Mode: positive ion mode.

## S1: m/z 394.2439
m/z 111.008, Int. 49 (C5H3O3+); m/z 111.044, Int. 31;
m/z 115.076, Int. 20; m/z 129.018, Int. 999 (C5H5O4+);
m/z 139.003, Int. 54; m/z 143.070, Int. 23;
m/z 157.013, Int. 128 (C6H5O5+); m/z 161.081, Int. 23;
m/z 183.066, Int. 41 (C9H11O4+); m/z 185.081, Int. 708 (C9H13O4+);
m/z 203.091, Int. 40; m/z 213.076, Int. 26;
m/z 215.127, Int. 31; m/z 216.131, Int. 21;
m/z 217.135, Int. 34; m/z 257.138, Int. 37;
m/z 259.154, Int. 141 (C13H23O5+); m/z 341.197, Int. 114 (C18H29O6+);
m/z 344.977, Int. 41; m/z 359.029, Int. 206;
m/z 359.209, Int. 96
Result: C18H36NO8+; most likely C18H32O8 as [M+NH4]+. No structure assigned. Class: Carboxylic acids and derivatives. Estimated probability 0.97. Elutes at 9.5 min.

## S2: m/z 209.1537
m/z 79.054, Int. 87 (C6H7+); m/z 81.070, Int. 360 (C6H9+);
m/z 85.065, Int. 216 (C5H9O+); m/z 91.054, Int. 88 (C7H7+);
m/z 93.070, Int. 188 (C7H9+); m/z 95.086, Int. 840 (C7H11+);
m/z 97.065, Int. 253 (C6H9O+); m/z 99.081, Int. 88 (C6H11O+);
m/z 105.070, Int. 334 (C8H9+); m/z 107.086, Int. 999 (C8H11+);
m/z 109.065, Int. 105 (C7H9O+); m/z 109.101, Int. 104 (C8H13+);
m/z 119.086, Int. 89 (C9H11+); m/z 121.101, Int. 166 (C9H13+);
m/z 123.080, Int. 83 (C8H11O+); m/z 131.086, Int. 308 (C10H11+);
m/z 133.101, Int. 799 (C10H13+); m/z 135.081, Int. 136 (C9H11O+);
m/z 135.117, Int. 78 (C10H15+); m/z 145.101, Int. 115 (C11H13+);
m/z 147.117, Int. 156 (C11H15+); m/z 149.096, Int. 83 (C10H13O+);
m/z 149.133, Int. 188 (C11H17+); m/z 151.112, Int. 328 (C10H15O+);
m/z 163.148, Int. 154 (C12H19+); m/z 173.133, Int. 516 (C13H17+);
m/z 191.143, Int. 322 (C13H19O+); m/z 209.153, Int. 257 (C13H21O2+ precursor)
Result: Composition C13H21O2+; not identified further. Estimated probability 1.00. Elutes at 9.0 min.

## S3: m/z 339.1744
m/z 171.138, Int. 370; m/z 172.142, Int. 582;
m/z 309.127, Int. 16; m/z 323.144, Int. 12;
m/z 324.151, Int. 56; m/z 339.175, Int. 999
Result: Not annotated. Elutes at 8.9 min.

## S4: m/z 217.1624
m/z 77.006, Int. 242 (C2H5OS+); m/z 81.070, Int. 12 (C6H9+);
m/z 83.086, Int. 101 (C6H11+); m/z 85.101, Int. 98 (C6H13+);
m/z 87.026, Int. 46 (C4H7S+); m/z 91.021, Int. 259 (C3H7OS+);
m/z 95.086, Int. 22 (C7H11+); m/z 97.101, Int. 171 (C7H13+);
m/z 101.042, Int. 12 (C5H9S+); m/z 105.037, Int. 198 (C4H9OS+);
m/z 105.070, Int. 8; m/z 109.101, Int. 21 (C8H13+);
m/z 111.117, Int. 108 (C8H15+); m/z 115.058, Int. 10;
m/z 119.053, Int. 39 (C5H11OS+); m/z 129.074, Int. 11 (C7H13S+);
m/z 133.068, Int. 29 (C6H13OS+); m/z 143.086, Int. 12;
m/z 147.084, Int. 22 (C7H15OS+); m/z 157.101, Int. 37;
m/z 159.117, Int. 10; m/z 161.099, Int. 13 (C8H17OS+);
m/z 171.117, Int. 18; m/z 175.112, Int. 29;
m/z 189.127, Int. 9; m/z 199.112, Int. 151;
m/z 199.149, Int. 9; m/z 217.162, Int. 999 (C12H25OS+ precursor)
Result: C12H25OS+; most likely C12H24OS as [M+H]+. No structure assigned. Estimated probability 0.91. Elutes at 8.8 min.

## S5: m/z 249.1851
m/z 81.070, Int. 53 (C6H9+); m/z 93.070, Int. 31 (C7H9+);
m/z 95.086, Int. 102 (C7H11+); m/z 105.070, Int. 21 (C8H9+);
m/z 107.086, Int. 112 (C8H11+); m/z 109.101, Int. 56 (C8H13+);
m/z 119.086, Int. 58 (C9H11+); m/z 121.101, Int. 85 (C9H13+);
m/z 123.117, Int. 34 (C9H15+); m/z 133.101, Int. 175 (C10H13+);
m/z 135.117, Int. 40 (C10H15+); m/z 147.117, Int. 211 (C11H15+);
m/z 149.133, Int. 57 (C11H17+); m/z 161.133, Int. 137 (C12H17+);
m/z 163.148, Int. 230 (C12H19+); m/z 165.128, Int. 74 (C11H17O+);
m/z 171.117, Int. 21 (C13H15+); m/z 173.133, Int. 33 (C13H17+);
m/z 177.164, Int. 128 (C13H21+); m/z 179.143, Int. 24 (C12H19O+);
m/z 189.164, Int. 278 (C14H21+); m/z 191.143, Int. 30 (C13H19O+);
m/z 203.180, Int. 241 (C15H23+); m/z 207.174, Int. 68 (C14H23O+);
m/z 213.164, Int. 107 (C16H21+); m/z 221.190, Int. 176 (C15H25O+);
m/z 231.174, Int. 91 (C16H23O+); m/z 249.185, Int. 999 (C16H25O2+ precursor)
Result: Composition C16H25O2+; not identified further. Estimated probability 1.00. Elutes at 9.1 min.

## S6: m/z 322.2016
m/z 81.070, Int. 23; m/z 91.054, Int. 27;
m/z 95.086, Int. 24; m/z 107.086, Int. 106 (C8H11+);
m/z 109.101, Int. 41 (C8H13+); m/z 119.049, Int. 62 (C8H7O+);
m/z 119.086, Int. 22; m/z 127.112, Int. 28;
m/z 129.018, Int. 122 (C5H5O4+); m/z 133.102, Int. 23;
m/z 136.076, Int. 999 (C8H10NO+); m/z 137.060, Int. 163 (C8H9O2+);
m/z 147.045, Int. 52 (C9H7O2+); m/z 151.076, Int. 36;
m/z 153.091, Int. 135 (C9H13O2+); m/z 159.117, Int. 25;
m/z 179.071, Int. 752 (C10H11O3+); m/z 185.081, Int. 74 (C9H13O4+);
m/z 187.133, Int. 56 (C10H19O3+); m/z 196.097, Int. 589 (C10H14NO3+);
m/z 199.170, Int. 47 (C12H23O2+); m/z 241.160, Int. 34;
m/z 259.170, Int. 178 (C17H23O2+); m/z 262.181, Int. 63 (C16H24NO2+);
m/z 269.154, Int. 25; m/z 287.165, Int. 90 (C18H23O3+);
m/z 305.176, Int. 163 (C18H25O4+); m/z 322.203, Int. 64 (C18H28NO4+ precursor)
Result: Composition C18H28NO4+; not identified further. Estimated probability 1.00. Elutes at 9.2 min.

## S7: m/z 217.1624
m/z 77.006, Int. 392 (C2H5OS+); m/z 83.086, Int. 97 (C6H11+);
m/z 85.101, Int. 136 (C6H13+); m/z 87.026, Int. 20 (C4H7S+);
m/z 91.021, Int. 155 (C3H7OS+); m/z 95.085, Int. 15;
m/z 97.101, Int. 149 (C7H13+); m/z 101.042, Int. 10;
m/z 105.037, Int. 87 (C4H9OS+); m/z 109.101, Int. 21 (C8H13+);
m/z 111.117, Int. 108 (C8H15+); m/z 119.053, Int. 86 (C5H11OS+);
m/z 119.086, Int. 8; m/z 129.072, Int. 11;
m/z 133.068, Int. 25 (C6H13OS+); m/z 143.087, Int. 13;
m/z 147.084, Int. 21 (C7H15OS+); m/z 157.101, Int. 27;
m/z 159.117, Int. 10; m/z 161.099, Int. 16 (C8H17OS+);
m/z 171.117, Int. 14; m/z 175.112, Int. 24;
m/z 185.096, Int. 8; m/z 199.112, Int. 119;
m/z 199.149, Int. 9; m/z 217.162, Int. 999 (C12H25OS+ precursor)
Result: C12H25OS+; most likely C12H24OS as [M+H]+. No structure assigned. Estimated probability 0.91. Elutes at 9.0 min.

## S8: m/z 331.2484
m/z 79.054, Int. 198 (C6H7+); m/z 81.070, Int. 418 (C6H9+);
m/z 83.049, Int. 186 (C5H7O+); m/z 85.101, Int. 429 (C6H13+);
m/z 93.070, Int. 371 (C7H9+); m/z 95.086, Int. 628 (C7H11+);
m/z 97.101, Int. 176 (C7H13+); m/z 105.070, Int. 237 (C8H9+);
m/z 107.086, Int. 389 (C8H11+); m/z 109.101, Int. 238 (C8H13+);
m/z 113.096, Int. 597 (C7H13O+); m/z 119.086, Int. 333 (C9H11+);
m/z 121.101, Int. 575 (C9H13+); m/z 123.117, Int. 171 (C9H15+);
m/z 131.086, Int. 207 (C10H11+); m/z 133.102, Int. 221 (C10H13+);
m/z 139.112, Int. 365 (C9H15O+); m/z 145.102, Int. 186 (C11H13+);
m/z 147.117, Int. 340 (C11H15+); m/z 149.096, Int. 222 (C10H13O+);
m/z 165.128, Int. 245 (C11H17O+); m/z 171.117, Int. 449 (C13H15+);
m/z 185.117, Int. 296 (C10H17O3+); m/z 271.170, Int. 298;
m/z 277.217, Int. 664 (C18H29O2+); m/z 285.185, Int. 235;
m/z 295.227, Int. 999 (C18H31O3+); m/z 313.180, Int. 421
Result: C18H35O5+; most likely C18H34O5 as [M+H]+. No structure assigned. Estimated probability 0.94. Elutes at 9.2 min.

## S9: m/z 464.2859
m/z 79.054, Int. 34; m/z 81.070, Int. 34;
m/z 83.086, Int. 66 (C6H11+); m/z 93.070, Int. 32;
m/z 97.101, Int. 338 (C7H13+); m/z 107.086, Int. 123 (C8H11+);
m/z 109.101, Int. 25; m/z 125.096, Int. 553 (C8H13O+);
m/z 135.081, Int. 94 (C9H11O+); m/z 143.107, Int. 31;
m/z 153.091, Int. 90 (C9H13O2+); m/z 157.123, Int. 23;
m/z 171.102, Int. 153 (C9H15O3+); m/z 185.117, Int. 21;
m/z 189.112, Int. 326 (C9H17O4+); m/z 203.128, Int. 222 (C10H19O4+);
m/z 227.128, Int. 999 (C12H19O4+); m/z 245.139, Int. 369 (C12H21O5+);
m/z 259.154, Int. 264 (C13H23O5+); m/z 397.223, Int. 77 (C21H33O7+);
m/z 429.249, Int. 745 (C22H37O8+)
Result: C22H42NO9+; most likely C22H38O9 as [M+NH4]+. No structure assigned. Estimated probability 1.00. Elutes at 9.4 min.
Structure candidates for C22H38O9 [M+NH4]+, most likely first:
  COC(=O)CCCCCCCC(=O)OCC(O)COC(=O)CCCCCCCC(=O)O (in silico): 0.05
  COC(=O)CCCCCCCC(=O)OC(CO)COC(=O)CCCCCCCC(=O)O (in silico): 0.04
  COC(=O)CCCCCCCC(=O)OCC(CO)OC(=O)CCCCCCCC(=O)O (in silico): 0.04
  other: 0.87

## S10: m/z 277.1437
m/z 93.070, Int. 99 (C7H9+); m/z 107.086, Int. 43 (C8H11+);
m/z 139.075, Int. 100 (C8H11O2+); m/z 149.096, Int. 48 (C10H13O+);
m/z 151.076, Int. 101 (C9H11O2+); m/z 165.091, Int. 262 (C10H13O2+);
m/z 171.138, Int. 482; m/z 175.076, Int. 55 (C11H11O2+);
m/z 175.112, Int. 64 (C12H15O+); m/z 177.091, Int. 59 (C11H13O2+);
m/z 185.133, Int. 77 (C14H17+); m/z 187.112, Int. 49 (C13H15O+);
m/z 189.091, Int. 245 (C12H13O2+); m/z 189.127, Int. 118 (C13H17O+);
m/z 199.112, Int. 65 (C14H15O+); m/z 202.099, Int. 51;
m/z 203.107, Int. 162 (C13H15O2+); m/z 203.143, Int. 67 (C14H19O+);
m/z 213.128, Int. 150 (C15H17O+); m/z 215.107, Int. 233 (C14H15O2+);
m/z 216.115, Int. 55; m/z 217.123, Int. 232 (C14H17O2+);
m/z 226.099, Int. 101 (C15H14O2+•); m/z 231.138, Int. 999 (C15H19O2+);
m/z 241.123, Int. 365 (C16H17O2+); m/z 244.110, Int. 45;
m/z 259.133, Int. 726 (C16H19O3+); m/z 277.144, Int. 246 (C16H21O4+ precursor)
Result: Composition C16H21O4+; not identified further. Estimated probability 1.00. Elutes at 9.2 min.

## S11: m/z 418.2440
m/z 81.070, Int. 115 (C6H9+); m/z 83.049, Int. 109 (C5H7O+);
m/z 85.029, Int. 372 (C4H5O2+); m/z 85.065, Int. 69 (C5H9O+);
m/z 86.032, Int. 130; m/z 93.070, Int. 85 (C7H9+);
m/z 95.086, Int. 98 (C7H11+); m/z 97.065, Int. 77 (C6H9O+);
m/z 99.044, Int. 79 (C5H7O2+); m/z 101.060, Int. 209 (C5H9O2+);
m/z 105.070, Int. 78 (C8H9+); m/z 107.086, Int. 89 (C8H11+);
m/z 111.044, Int. 455 (C6H7O2+); m/z 119.086, Int. 88 (C9H11+);
m/z 121.101, Int. 69 (C9H13+); m/z 123.081, Int. 76 (C8H11O+);
m/z 129.055, Int. 536 (C6H9O3+); m/z 135.081, Int. 76 (C9H11O+);
m/z 145.101, Int. 75 (C11H13+); m/z 147.066, Int. 300 (C6H11O4+);
m/z 183.102, Int. 286 (C10H15O3+); m/z 201.112, Int. 999 (C10H17O4+);
m/z 207.096, Int. 333; m/z 291.196, Int. 79 (C18H27O3+);
m/z 329.161, Int. 118; m/z 383.186, Int. 79;
m/z 383.223, Int. 72; m/z 401.220, Int. 325
Result: Composition C20H36NO8+; not identified further. Estimated probability 1.00. Elutes at 8.9 min.

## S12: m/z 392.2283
m/z 83.049, Int. 79 (C5H7O+); m/z 97.065, Int. 59 (C6H9O+);
m/z 111.044, Int. 481 (C6H7O2+); m/z 115.076, Int. 266 (C6H11O2+);
m/z 129.055, Int. 229 (C6H9O3+); m/z 143.070, Int. 490 (C7H11O3+);
m/z 149.024, Int. 27; m/z 161.081, Int. 453 (C7H13O4+);
m/z 183.102, Int. 114 (C10H15O3+); m/z 215.128, Int. 999 (C11H19O4+);
m/z 361.186, Int. 54 (C17H29O8+)
Result: C18H34NO8+; most likely C18H30O8 as [M+NH4]+. No structure assigned. Estimated probability 1.00. Elutes at 9.6 min.
Structure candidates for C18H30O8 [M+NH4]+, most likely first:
  COC(=O)CCCCC(=O)OCCCCOC(=O)CCCCC(=O)OC: 0.27
  other: 0.73

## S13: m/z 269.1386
m/z 93.070, Int. 34; m/z 95.086, Int. 20;
m/z 107.086, Int. 141 (C8H11+); m/z 121.101, Int. 529 (C9H13+);
m/z 131.086, Int. 54 (C10H11+); m/z 135.081, Int. 118 (C9H11O+);
m/z 149.096, Int. 999 (C10H13O+); m/z 159.081, Int. 22;
m/z 163.076, Int. 87 (C10H11O2+); m/z 177.091, Int. 636 (C11H13O2+);
m/z 181.122, Int. 127 (C11H17O2+); m/z 191.107, Int. 135 (C12H15O2+);
m/z 195.102, Int. 21; m/z 209.117, Int. 428 (C12H17O3+);
m/z 237.112, Int. 144 (C13H17O4+); m/z 241.143, Int. 83 (C13H21O4+)
Result: Composition C14H21O5+; not identified further. Estimated probability 1.00. Elutes at 9.5 min.

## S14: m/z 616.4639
m/z 81.070, Int. 24; m/z 97.065, Int. 28;
m/z 99.081, Int. 47 (C6H11O+); m/z 101.096, Int. 47 (C6H13O+);
m/z 115.076, Int. 156 (C6H11O2+); m/z 117.091, Int. 999 (C6H13O2+);
m/z 175.133, Int. 470 (C9H19O3+); m/z 233.175, Int. 175 (C12H25O4+);
m/z 291.217, Int. 36
Result: PPG (10), CC(O)COC(C)COC(C)COC(C)COC(C)COC(C)COC(C)COC(C)COC(C)COC(C)CO or a close isomer (C30H62O11, [M+NH4]+). Estimated probability 0.95. Elutes at 9.2 min.
Structure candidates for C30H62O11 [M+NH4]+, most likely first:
  PPG (10), CC(O)COC(C)COC(C)COC(C)COC(C)COC(C)COC(C)COC(C)COC(C)COC(C)CO: 0.48
  CC(O)COC(C)COC(C)COC(C)COC(C)COCC(C)OCC(C)OCC(C)OCC(C)OCC(C)O: 0.10
  other: 0.42

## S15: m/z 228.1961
m/z 79.054, Int. 50 (C6H7+); m/z 81.070, Int. 408 (C6H9+);
m/z 83.086, Int. 349 (C6H11+); m/z 85.065, Int. 55 (C5H9O+);
m/z 91.054, Int. 56 (C7H7+); m/z 93.070, Int. 126 (C7H9+);
m/z 95.086, Int. 999 (C7H11+); m/z 97.065, Int. 86 (C6H9O+);
m/z 97.101, Int. 272 (C7H13+); m/z 105.070, Int. 74 (C8H9+);
m/z 107.086, Int. 80 (C8H11+); m/z 109.101, Int. 643 (C8H13+);
m/z 111.080, Int. 107 (C7H11O+); m/z 111.117, Int. 46 (C8H15+);
m/z 119.086, Int. 189 (C9H11+); m/z 121.101, Int. 54 (C9H13+);
m/z 123.081, Int. 52 (C8H11O+); m/z 123.117, Int. 84 (C9H15+);
m/z 133.101, Int. 219 (C10H13+); m/z 135.117, Int. 62 (C10H15+);
m/z 137.096, Int. 84; m/z 147.117, Int. 122 (C11H15+);
m/z 149.133, Int. 74 (C11H17+); m/z 151.148, Int. 113 (C11H19+);
m/z 175.148, Int. 709 (C13H19+); m/z 193.159, Int. 303 (C13H21O+);
m/z 211.169, Int. 98 (C13H23O2+); m/z 228.196, Int. 132 (C13H26NO2+ precursor)
Result: Composition C13H26NO2+; not identified further. Estimated probability 1.00. Elutes at 9.4 min.

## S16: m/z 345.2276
m/z 79.055, Int. 28; m/z 81.070, Int. 725 (C6H9+);
m/z 93.070, Int. 28; m/z 95.086, Int. 32;
m/z 105.070, Int. 24; m/z 107.086, Int. 39;
m/z 109.065, Int. 261 (C7H9O+); m/z 109.101, Int. 39;
m/z 119.086, Int. 30; m/z 121.101, Int. 25;
m/z 123.081, Int. 21; m/z 127.075, Int. 606 (C7H11O2+);
m/z 131.086, Int. 33; m/z 133.101, Int. 26;
m/z 143.086, Int. 22; m/z 145.102, Int. 31;
m/z 147.117, Int. 21; m/z 155.070, Int. 999 (C8H11O3+);
m/z 157.102, Int. 33; m/z 159.117, Int. 23;
m/z 165.091, Int. 24; m/z 171.117, Int. 23;
m/z 173.081, Int. 250 (C8H13O4+); m/z 223.132, Int. 56;
m/z 241.144, Int. 539 (C13H21O4+); m/z 242.239, Int. 50;
m/z 327.157, Int. 28; m/z 327.218, Int. 371
Result: C18H33O6+; most likely C18H32O6 as [M+H]+. No structure assigned. Estimated probability 0.98. Elutes at 8.8 min.

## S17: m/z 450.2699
m/z 81.070, Int. 173 (C6H9+); m/z 83.086, Int. 320 (C6H11+);
m/z 93.070, Int. 145 (C7H9+); m/z 95.086, Int. 172 (C7H11+);
m/z 97.101, Int. 243 (C7H13+); m/z 107.085, Int. 226 (C8H11+);
m/z 109.101, Int. 166 (C8H13+); m/z 111.044, Int. 147 (C6H7O2+);
m/z 111.080, Int. 267 (C7H11O+); m/z 115.075, Int. 178 (C6H11O2+);
m/z 121.101, Int. 137 (C9H13+); m/z 125.096, Int. 418 (C8H13O+);
m/z 133.101, Int. 165 (C10H13+); m/z 135.081, Int. 170 (C9H11O+);
m/z 143.070, Int. 161 (C7H11O3+); m/z 153.091, Int. 169 (C9H13O2+);
m/z 157.086, Int. 181 (C8H13O3+); m/z 175.097, Int. 314 (C8H15O4+);
m/z 189.112, Int. 134 (C9H17O4+); m/z 203.127, Int. 226 (C10H19O4+);
m/z 212.238, Int. 181 (C14H30N+); m/z 213.112, Int. 999 (C11H17O4+);
m/z 215.128, Int. 204 (C11H19O4+); m/z 227.127, Int. 173;
m/z 231.122, Int. 335 (C11H19O5+); m/z 259.154, Int. 265 (C13H23O5+);
m/z 414.302, Int. 247; m/z 415.236, Int. 948
Result: C21H40NO9+; most likely C21H36O9 as [M+NH4]+. No structure assigned. Estimated probability 0.96. Elutes at 9.0 min.

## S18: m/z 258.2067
m/z 81.070, Int. 92 (C6H9+); m/z 83.086, Int. 68 (C6H11+);
m/z 93.070, Int. 37; m/z 95.086, Int. 75 (C7H11+);
m/z 97.065, Int. 29; m/z 97.101, Int. 56 (C7H13+);
m/z 107.086, Int. 76 (C8H11+); m/z 109.101, Int. 23;
m/z 111.081, Int. 29; m/z 121.101, Int. 68 (C9H13+);
m/z 131.086, Int. 24; m/z 163.148, Int. 208 (C12H19+);
m/z 173.133, Int. 75 (C13H17+); m/z 180.175, Int. 238 (C12H22N+);
m/z 181.159, Int. 107 (C12H21O+); m/z 191.143, Int. 23;
m/z 198.185, Int. 41 (C12H24NO+); m/z 208.170, Int. 92 (C13H22NO+);
m/z 223.169, Int. 31; m/z 226.180, Int. 999 (C13H24NO2+);
m/z 258.205, Int. 22 (C14H28NO3+ precursor)
Result: Composition C14H28NO3+; not identified further. Estimated probability 1.00. Elutes at 9.3 min.

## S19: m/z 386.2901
m/z 81.070, Int. 136 (C6H9+); m/z 83.086, Int. 97 (C6H11+);
m/z 85.029, Int. 389 (C4H5O2+); m/z 93.070, Int. 74 (C7H9+);
m/z 95.086, Int. 359 (C7H11+); m/z 105.070, Int. 41 (C8H9+);
m/z 107.086, Int. 64 (C8H11+); m/z 109.101, Int. 347 (C8H13+);
m/z 119.085, Int. 45 (C9H11+); m/z 121.101, Int. 56 (C9H13+);
m/z 123.080, Int. 39 (C8H11O+); m/z 123.117, Int. 91 (C9H15+);
m/z 133.101, Int. 57 (C10H13+); m/z 135.080, Int. 59 (C9H11O+);
m/z 144.102, Int. 38 (C7H14NO2+); m/z 145.101, Int. 43 (C11H13+);
m/z 149.096, Int. 43 (C10H13O+); m/z 153.091, Int. 38 (C9H13O2+);
m/z 165.164, Int. 125 (C12H21+); m/z 183.174, Int. 124 (C12H23O+);
m/z 291.160, Int. 40; m/z 309.170, Int. 39;
m/z 319.191, Int. 41; m/z 323.187, Int. 45;
m/z 333.206, Int. 48; m/z 351.177, Int. 39;
m/z 351.216, Int. 70; m/z 386.291, Int. 999 (C21H40NO5+ precursor)
Result: Level 3: CAR 14:1;O | C21H39NO5 | [M+H]+. The places of the oxygens and of any double bond are not determined. Elutes at 8.6 min.

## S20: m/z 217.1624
m/z 77.006, Int. 385 (C2H5OS+); m/z 81.070, Int. 9;
m/z 83.086, Int. 98 (C6H11+); m/z 85.101, Int. 141 (C6H13+);
m/z 87.026, Int. 34 (C4H7S+); m/z 91.021, Int. 203 (C3H7OS+);
m/z 95.086, Int. 16 (C7H11+); m/z 97.101, Int. 162 (C7H13+);
m/z 101.042, Int. 8; m/z 105.037, Int. 125 (C4H9OS+);
m/z 109.101, Int. 18 (C8H13+); m/z 111.117, Int. 88 (C8H15+);
m/z 119.053, Int. 37 (C5H11OS+); m/z 133.068, Int. 25 (C6H13OS+);
m/z 143.087, Int. 10; m/z 147.084, Int. 20 (C7H15OS+);
m/z 157.102, Int. 17; m/z 159.117, Int. 10;
m/z 161.099, Int. 14; m/z 171.117, Int. 14;
m/z 175.112, Int. 14; m/z 199.112, Int. 92;
m/z 217.162, Int. 999 (C12H25OS+ precursor)
Result: C12H25OS+; most likely C12H24OS as [M+H]+. No structure assigned. Estimated probability 0.91. Elutes at 8.8 min.

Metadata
Source given for the study: environmental samples
MS platform: Q Exactive
Study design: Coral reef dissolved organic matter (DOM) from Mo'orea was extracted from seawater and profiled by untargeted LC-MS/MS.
Method: Q Exactive LC-MS/MS, PPL extract
Setting: coral reef, Mo'orea
Material: seawater DOM (PPL extract)
Study: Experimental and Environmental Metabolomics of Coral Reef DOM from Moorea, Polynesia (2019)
